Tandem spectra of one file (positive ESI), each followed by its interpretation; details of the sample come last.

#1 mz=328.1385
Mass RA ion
84.045 31 C4H6NO+
93.070 19 C7H9+
95.049 18 C6H7O+
107.086 8 C8H11+
111.081 28 C7H11O+
114.055 54 C5H8NO2+
130.050 23
135.081 100 C9H11O+
142.050 73
153.091 20 C9H13O2+
222.113 14 C12H16NO3+
240.123 12 C12H18NO4+ loss of C3H4O3
264.123 14 C14H18NO4+ loss of CH2O2 + H2O
282.134 14 C14H20NO5+ loss of CH2O2
Best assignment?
Best ion formula, uncertain: C15H22NO7+. Estimated probability 0.69. Retention 126 s.

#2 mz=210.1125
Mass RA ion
79.054 11 C6H7+
81.070 100 C6H9+
84.045 31 C4H6NO+
114.055 29 C5H8NO2+ loss of C6H8O
130.050 32
142.050 37
164.107 7 C10H14NO+ loss of CH2O2
192.102 7 C11H14NO2+ loss of H2O
210.113 49 C11H16NO3+ precursor
Identity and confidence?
The ion is C11H16NO3+. Class: Carboxylic acids and derivatives. Estimated probability 0.99. Retention 161 s.

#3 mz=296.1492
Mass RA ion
84.045 3 C4H6NO+
85.029 4 C4H5O2+
114.055 5 C5H8NO2+
122.096 4 C8H12N+
136.112 2 C9H14N+
148.112 3 C10H14N+
149.096 5 C10H13O+
150.091 15 C9H12NO+
164.107 31 C10H14NO+
165.115 24 C10H15NO+•
166.123 10 C10H16NO+
250.144 3 C14H20NO3+ loss of CH2O2
278.139 2 C15H20NO4+ loss of H2O
296.149 100 C15H22NO5+ precursor
Annotation?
Ion C15H22NO5+, likely [M+H]+ of C15H21NO5; structure open. Class: Carboxylic acids and derivatives. Estimated probability 0.91. Retention 128 s.

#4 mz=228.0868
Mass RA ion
98.060 3
100.112 3
101.116 4
108.081 6 C7H10N+
136.076 100 C8H10NO+ loss of C2H4O4
164.071 46 C9H10NO2+ loss of CH2O2 + H2O
182.081 54 C9H12NO3+ loss of CH2O2
210.076 4 C10H12NO4+ loss of H2O
Which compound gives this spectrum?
The ion is C10H14NO5+. Class: Carboxylic acids and derivatives. Estimated probability 1.00. Retention 153 s.

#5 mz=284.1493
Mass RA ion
84.045 33 C4H6NO+
93.070 7 C7H9+
95.086 43 C7H11+
114.055 51 C5H8NO2+
119.086 33 C9H11+
130.050 45
137.096 68 C9H13O+
142.050 100
170.045 9 C7H8NO4+
208.097 28 C11H14NO3+ loss of C3H8O2
224.129 10 C12H18NO3+ loss of C2H4O2
248.128 41 C14H18NO3+ loss of 2 H2O
266.139 38 C14H20NO4+ loss of H2O
284.150 9 C14H22NO5+ precursor
Which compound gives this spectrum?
The ion is C14H22NO5+. Class: Carboxylic acids and derivatives. Estimated probability 1.00. Retention 134 s.

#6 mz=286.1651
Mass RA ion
79.054 9 C6H7+
81.070 13 C6H9+
84.045 9 C4H6NO+
93.070 30 C7H9+
95.086 8 C7H11+
98.060 11 C5H8NO+
121.101 100 C9H13+
126.055 37 C6H8NO2+
128.071 9 C6H10NO2+
130.050 9
139.112 38 C9H15O+
148.061 14 C5H10NO4+
186.076 38 C8H12NO4+
286.166 8 C14H24NO5+ precursor
What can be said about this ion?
The ion is C14H24NO5+. Class: Carboxylic acids and derivatives. Estimated probability 1.00. Retention 170 s.

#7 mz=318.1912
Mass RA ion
81.070 12 C6H9+
84.045 21 C4H6NO+
93.070 15 C7H9+
102.055 15 C4H8NO2+
107.086 12 C8H11+
130.050 38
135.117 30 C10H15+
148.061 100 C5H10NO4+
153.128 43 C10H17O+
160.061 3
318.191 12 C15H28NO6+ precursor
Which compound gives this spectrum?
Ion C15H28NO6+, likely [M+H]+ of C15H27NO6; structure open. Class: Carboxylic acids and derivatives. Estimated probability 0.98. Retention 148 s.
Candidates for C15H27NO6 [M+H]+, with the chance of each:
- O=C(O)CCC(NC(=O)CCCCCCCCCO)C(=O)O (in silico), p=4%
- 3-hydroxydecanoyl glutamic acid, CCCCCCCC(O)CC(=O)NC(CCC(=O)O)C(=O)O (in silico), p=4%
- CCCCCC(O)CC(=O)C(C)NC(=O)CCC(O)C(=O)O, p=3%
- something else, p=89%

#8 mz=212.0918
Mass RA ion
83.049 60 C5H7O+
84.045 73 C4H6NO+
114.055 4 C5H8NO2+ loss of C5H6O2
130.050 100
138.091 7 C8H12NO+ loss of C2H2O3
142.050 5
166.086 4
212.092 6 C10H14NO4+ precursor
Identity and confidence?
The ion is C10H14NO4+. Class: Carboxylic acids and derivatives. Estimated probability 1.00. Retention 147 s.

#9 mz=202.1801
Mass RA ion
79.054 7 C6H7+
81.070 29 C6H9+
83.086 5 C6H11+
93.070 34 C7H9+
95.086 8 C7H11+
99.044 5 C5H7O2+
107.086 25 C8H11+ loss of C3H13NO2
135.117 71 C10H15+ loss of CH9NO2
139.075 6
153.128 100 C10H17O+ loss of CH7NO
167.071 5
167.107 9
184.097 6
202.180 42 C11H24NO2+ precursor
What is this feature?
Ion C11H24NO2+, likely [M+NH4]+ of C11H20O2; structure open. Estimated probability 0.98. Retention 131 s.

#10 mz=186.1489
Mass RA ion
81.070 26 C6H9+
93.070 12 C7H9+ loss of C3H11NO2
94.065 11 C6H8N+ loss of C4H12O2
95.086 15 C7H11+ loss of C3H9NO2
109.101 48 C8H13+ loss of C2H7NO2
111.117 32 C8H15+ loss of C2H5NO2
121.101 30 C9H13+ loss of CH7NO2
133.101 12 C10H13+ loss of 2 H2O + NH3
139.112 65 C9H15O+ loss of CH5NO
150.128 21 C10H16N+ loss of 2 H2O
151.112 11 C10H15O+ loss of H2O + NH3
157.123 35 C9H17O2+ loss of CH3N
168.139 32 C10H18NO+ loss of H2O
186.149 100 C10H20NO2+ precursor
Annotation?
The ion is C10H20NO2+. Estimated probability 1.00. Retention 168 s.

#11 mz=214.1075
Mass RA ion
84.045 22 C4H6NO+
114.055 25 C5H8NO2+
122.097 8 C8H12N+ loss of C2H4O4
130.050 12
142.050 30
150.092 22 C9H12NO+ loss of CH2O2 + H2O
168.102 15 C9H14NO2+ loss of CH2O2
178.087 13 C10H12NO2+ loss of 2 H2O
196.097 100 C10H14NO3+ loss of H2O
214.107 23 C10H16NO4+ precursor
Annotation?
Ion C10H16NO4+, likely [M+H]+ of C10H15NO4; structure open. Estimated probability 0.74. Retention 153 s.

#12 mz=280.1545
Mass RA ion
84.045 23 C4H6NO+
107.085 12 C8H11+
109.065 11 C7H9O+
109.102 12 C8H13+
114.055 29 C5H8NO2+
130.050 29
133.101 46 C10H13+
142.050 52
149.024 15 C8H5O3+
150.027 15
151.112 100 C10H15O+
210.113 14 C11H16NO3+ loss of C4H6O
262.144 10 C15H20NO3+ loss of H2O
280.155 41 C15H22NO4+ precursor
What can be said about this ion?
The ion is C15H22NO4+. Estimated probability 1.00. Retention 154 s.

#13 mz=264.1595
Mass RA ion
84.044 7 C4H6NO+
87.044 4
91.054 4
93.070 41 C7H9+
107.086 28 C8H11+
109.101 3
114.055 10 C5H8NO2+
130.050 11
135.117 100 C10H15+
142.050 13
160.076 4
169.086 3
178.086 26 C10H12NO2+ loss of C5H10O
264.160 25 C15H22NO3+ precursor
Identity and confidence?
The ion is C15H22NO3+. Estimated probability 1.00. Retention 157 s.

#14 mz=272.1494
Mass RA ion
91.054 14 C7H7+
93.070 100 C7H9+
95.049 4
95.086 10 C7H11+
125.096 5 C8H13O+
130.050 3
148.061 8 C5H10NO4+
272.150 3 C13H22NO5+ precursor
What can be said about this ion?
The ion is C13H22NO5+. Class: Carboxylic acids and derivatives. Estimated probability 1.00. Retention 174 s.

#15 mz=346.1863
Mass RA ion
79.054 9 C6H7+
81.070 100 C6H9+
84.045 20 C4H6NO+
93.070 11 C7H9+
102.055 14 C4H8NO2+
107.086 11 C8H11+
125.060 6 C7H9O2+
130.050 34
135.117 59 C10H15+
148.061 83 C5H10NO4+
163.112 6 C11H15O+
181.122 14 C11H17O2+
244.118 17 C11H18NO5+
346.187 12 C16H28NO7+ precursor
What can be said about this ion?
Ion C16H28NO7+, likely [M+H]+ of C16H27NO7; structure open. Class: Carboxylic acids and derivatives. Estimated probability 0.95. Retention 155 s.

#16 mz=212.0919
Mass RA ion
94.065 16 C6H8N+
95.086 10 C7H11+
110.097 3
138.092 97 C8H12NO+ loss of C2H2O3
166.087 100 C9H12NO2+ loss of CH2O2
184.097 3
212.092 23 C10H14NO4+ precursor
Best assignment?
The ion is C10H14NO4+. Class: Carboxylic acids and derivatives. Estimated probability 1.00. Retention 173 s.

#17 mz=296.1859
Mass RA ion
84.045 9 C4H6NO+
93.070 28 C7H9+
99.081 4
107.086 21 C8H11+
109.101 4
114.055 17 C5H8NO2+
130.050 10
135.117 100 C10H15+
142.050 25
149.096 7 C10H13O+
153.127 6 C10H17O+
210.113 5 C11H16NO3+ loss of C5H10O
264.160 12 C15H22NO3+ loss of CH4O
296.186 22 C16H26NO4+ precursor
What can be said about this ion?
The ion is C16H26NO4+. Estimated probability 1.00. Retention 157 s.

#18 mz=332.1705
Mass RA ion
84.045 55 C4H6NO+
95.049 27 C6H7O+
114.055 78 C5H8NO2+
126.055 14 C6H8NO2+
130.050 18
142.050 62
143.107 22 C8H15O2+
148.061 25 C5H10NO4+
149.096 71 C10H13O+
160.061 100 C6H10NO4+
172.060 37 C7H10NO4+
278.139 16 C15H20NO4+ loss of 3 H2O
314.160 11 C15H24NO6+ loss of H2O
332.170 79 C15H26NO7+ precursor
Which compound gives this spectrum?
The ion is C15H26NO7+. Class: Carboxylic acids and derivatives. Estimated probability 1.00. Retention 140 s.

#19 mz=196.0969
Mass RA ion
83.049 4 C5H7O+
84.045 21 C4H6NO+
95.085 2 C7H11+
105.070 3 C8H9+ loss of C2H5NO3
107.086 5 C8H11+ loss of C2H3NO3
108.081 2 C7H10N+ loss of C3H4O3
114.055 12 C5H8NO2+ loss of C5H6O
122.097 17 C8H12N+ loss of C2H2O3
130.050 4
133.065 4 C9H9O+ loss of CH5NO2
150.092 40 C9H12NO+ loss of CH2O2
168.102 8 C9H14NO2+ loss of CO
178.086 21 C10H12NO2+ loss of H2O
196.097 100 C10H14NO3+ precursor
Best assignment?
The ion is C10H14NO3+. Estimated probability 0.99. Retention 153 s.

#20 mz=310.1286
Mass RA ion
84.045 54 C4H6NO+
114.055 83 C5H8NO2+
123.081 21 C8H11O+
135.080 29 C9H11O+
142.050 100
145.065 29 C10H9O+
151.076 29 C9H11O2+
163.076 69 C10H11O2+
169.087 21 C9H13O3+
181.086 32 C10H13O3+
246.113 20 C14H16NO3+ loss of CH2O2 + H2O
274.109 35 C15H16NO4+ loss of 2 H2O
292.117 39
310.129 88 C15H20NO6+ precursor
Annotation?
The ion is C15H20NO6+. Estimated probability 1.00. Retention 133 s.

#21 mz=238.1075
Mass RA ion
79.055 4
81.033 4 C5H5O+
81.070 13 C6H9+
84.045 46 C4H6NO+
87.044 5 C4H7O2+
109.065 29 C7H9O+
127.076 6 C7H11O2+
130.050 91
142.050 4
178.086 7 C10H12NO2+ loss of C2H4O2
192.102 79 C11H14NO2+ loss of CH2O2
220.134 4
234.909 4
238.107 100 C12H16NO4+ precursor
Annotation?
The ion is C12H16NO4+. Estimated probability 0.99. Retention 167 s.

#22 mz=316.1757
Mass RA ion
128.071 4
151.112 4 C10H15O+
186.076 49 C8H12NO4+
226.108 43 C11H16NO4+ loss of C4H10O2
258.134 100 C12H20NO5+ loss of C3H6O
316.176 9 C15H26NO6+ precursor
What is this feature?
The ion is C15H26NO6+. Estimated probability 0.96. Retention 152 s.

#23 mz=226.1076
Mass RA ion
84.045 29 C4H6NO+
97.065 100 C6H9O+
130.050 71
226.107 16 C11H16NO4+ precursor
What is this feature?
The ion is C11H16NO4+. Class: Carboxylic acids and derivatives. Estimated probability 1.00. Retention 173 s.

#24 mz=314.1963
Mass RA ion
84.045 9 C4H6NO+
93.070 27 C7H9+
107.086 15 C8H11+
109.101 5 C8H13+
114.055 18 C5H8NO2+
130.050 10
135.117 100 C10H15+
142.050 37
153.128 7 C10H17O+
210.113 19 C11H16NO3+
264.160 20 C15H22NO3+ loss of CH6O2
282.170 6 C15H24NO4+ loss of CH4O
296.186 18 C16H26NO4+ loss of H2O
314.196 6 C16H28NO5+ precursor
Best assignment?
Ion C16H28NO5+, likely [M+H]+ of C16H27NO5; structure open. Estimated probability 0.90. Retention 159 s.

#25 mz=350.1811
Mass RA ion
84.045 21 C4H6NO+
95.049 4
96.044 4
114.055 39 C5H8NO2+
126.055 4
142.050 32
160.061 100 C6H10NO4+
172.061 12 C7H10NO4+
190.072 8 C7H12NO5+
224.092 4
242.103 11
314.160 9 C15H24NO6+ loss of 2 H2O
332.170 9 C15H26NO7+ loss of H2O
350.182 68 C15H28NO8+ precursor
Identity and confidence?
Ion C15H28NO8+, likely [M+H]+ of C15H27NO8; structure open. Class: Carboxylic acids and derivatives. Estimated probability 0.94. Retention 144 s.

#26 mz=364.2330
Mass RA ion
84.045 4 C4H6NO+
98.060 10 C5H8NO+
114.055 23 C5H8NO2+
128.071 60 C6H10NO2+
135.117 3
142.050 6
146.081 6 C6H12NO3+
156.066 18 C7H10NO3+
160.061 8 C6H10NO4+
174.076 100 C7H12NO4+
346.223 10 C17H32NO6+ loss of H2O
364.234 20 C17H34NO7+ precursor
What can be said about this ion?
Ion C17H34NO7+, likely [M+H]+ of C17H33NO7; structure open. Class: Carboxylic acids and derivatives. Estimated probability 0.95. Retention 157 s.

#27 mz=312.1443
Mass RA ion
84.045 50 C4H6NO+
95.049 15 C6H7O+
114.055 82 C5H8NO2+
119.086 13 C9H11+
123.081 9 C8H11O+
130.050 15
135.081 12 C9H11O+
142.050 100
147.081 96 C10H11O+
153.091 7 C9H13O2+
165.091 25 C10H13O2+
196.097 42 C10H14NO3+
276.123 28 C15H18NO4+ loss of 2 H2O
312.145 27 C15H22NO6+ precursor
Best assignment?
Ion C15H22NO6+, likely [M+H]+ of C15H21NO6; structure open. Estimated probability 0.84. Retention 130 s.

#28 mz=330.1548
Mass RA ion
83.049 26 C5H7O+
84.045 83 C4H6NO+
95.049 22 C6H7O+
114.055 99 C5H8NO2+
123.081 23 C8H11O+
125.060 21 C7H9O2+
126.055 32 C6H8NO2+
130.050 59
142.050 100
165.091 28 C10H13O2+
166.087 22 C9H12NO2+
172.061 23 C7H10NO4+
196.097 24 C10H14NO3+
330.155 63 C15H24NO7+ precursor
What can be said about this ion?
The ion is C15H24NO7+. Class: Carboxylic acids and derivatives. Estimated probability 0.96. Retention 161 s.

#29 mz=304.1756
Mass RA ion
81.070 14 C6H9+
88.039 24 C3H6NO2+
93.070 16 C7H9+
107.086 12 C8H11+
111.117 4
116.034 18 C4H6NO3+
134.045 100 C4H8NO4+
135.117 31 C10H15+
153.128 49 C10H17O+
304.178 6 C14H26NO6+ precursor
What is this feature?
Ion C14H26NO6+, likely [M+H]+ of C14H25NO6; structure open. Class: Carboxylic acids and derivatives. Estimated probability 0.94. Retention 144 s.
Candidates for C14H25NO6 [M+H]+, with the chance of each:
- 3-hydroxydecanoyl aspartic acid, CCCCCCCC(O)CC(=O)NC(CC(=O)O)C(=O)O (in silico), p=15%
- something else, p=85%

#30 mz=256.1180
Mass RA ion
81.070 16 C6H9+
84.045 32 C4H6NO+
89.060 25 C4H9O2+
97.065 18 C6H9O+
109.065 100 C7H9O+
114.055 40 C5H8NO2+
130.050 54
133.086 13 C6H13O3+
142.050 66
192.102 26 C11H14NO2+ loss of CH2O2 + H2O
210.113 36 C11H16NO3+ loss of CH2O2
238.108 87 C12H16NO4+ loss of H2O
239.149 15
256.117 54 C12H18NO5+ precursor
Which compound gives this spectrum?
Ion C12H18NO5+, likely [M+H]+ of C12H17NO5; structure open. Class: Carboxylic acids and derivatives. Estimated probability 0.87. Retention 167 s.

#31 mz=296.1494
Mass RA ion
83.049 9 C5H7O+
108.081 16 C7H10N+
109.089 8
114.055 8 C5H8NO2+
122.097 19 C8H12N+
124.076 14 C7H10NO+
142.050 9
149.096 24 C10H13O+
150.091 29 C9H12NO+
165.115 67 C10H15NO+•
180.102 20 C10H14NO2+
194.118 8 C11H16NO2+
238.108 20 C12H16NO4+ loss of C3H6O
296.150 100 C15H22NO5+ precursor
What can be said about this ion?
The ion is C15H22NO5+. Estimated probability 1.00. Retention 162 s.

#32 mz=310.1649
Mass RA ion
85.029 5 C4H5O2+
114.055 2 C5H8NO2+
122.097 4 C8H12N+
128.071 3 C6H10NO2+
146.097 2 C10H12N+
148.113 3 C10H14N+
149.096 4 C10H13O+
150.092 18 C9H12NO+
164.107 24 C10H14NO+
165.115 12 C10H15NO+•
166.123 9 C10H16NO+
250.144 4 C14H20NO3+ loss of C2H4O2
292.156 2 C16H22NO4+ loss of H2O
310.165 100 C16H24NO5+ precursor
Identity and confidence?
The ion is C16H24NO5+. Estimated probability 0.98. Retention 150 s.

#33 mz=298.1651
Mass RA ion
81.070 8 C6H9+
84.045 22 C4H6NO+
93.070 21 C7H9+
105.070 9 C8H9+
109.065 25 C7H9O+
109.101 15 C8H13+
114.055 36 C5H8NO2+
130.050 21
133.101 100 C10H13+
142.050 51
151.112 38 C10H15O+
178.086 17 C10H12NO2+
224.092 21 C11H14NO4+ loss of C4H10O
298.165 36 C15H24NO5+ precursor
What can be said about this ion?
The ion is C15H24NO5+. Estimated probability 1.00. Retention 157 s.

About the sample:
Acquired on: Q Exactive
Sample metadata: run type: standard; method: Q Exactive LC-MS; material: L-NGG
Project: 220420 PlumesBlooms EnvMetabOrbi
